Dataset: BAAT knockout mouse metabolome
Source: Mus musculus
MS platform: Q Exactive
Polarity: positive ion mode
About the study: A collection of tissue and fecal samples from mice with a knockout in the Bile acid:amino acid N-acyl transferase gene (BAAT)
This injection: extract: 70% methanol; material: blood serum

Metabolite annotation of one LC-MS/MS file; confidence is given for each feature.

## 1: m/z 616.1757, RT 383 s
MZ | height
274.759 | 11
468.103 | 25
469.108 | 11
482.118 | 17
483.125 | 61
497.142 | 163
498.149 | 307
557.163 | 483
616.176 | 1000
Unassigned.

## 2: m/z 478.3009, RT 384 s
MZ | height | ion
55.054 | 180 | C4H7+
69.070 | 340 | C5H9+
97.101 | 224 | C7H13+
111.044 | 204 | C6H7O2+
125.096 | 275 | C8H13O+
129.055 | 193 | C6H9O3+
189.112 | 274 | C9H17O4+
257.174 | 302 | C14H25O4+
315.217 | 177 | C17H31O5+
443.263 | 1000 | C23H39O8+ (loss of H2O + NH3)
C23H44NO9+; most likely C23H40O9 as [M+NH4]+. No structure assigned. Estimated probability 0.92.

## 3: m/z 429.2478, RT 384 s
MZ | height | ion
69.070 | 651 | C5H9+
81.070 | 543 | C6H9+
97.101 | 345 | C7H13+
109.065 | 314 | C7H9O+
125.096 | 273 | C8H13O+
137.060 | 476 | C8H9O2+
189.112 | 258 | C9H17O4+
241.143 | 415 | C13H21O4+
257.174 | 1000 | C14H25O4+
411.236 | 355 | C22H35O7+ (loss of H2O)
Composition C22H37O8+; not identified further. Estimated probability 0.97.
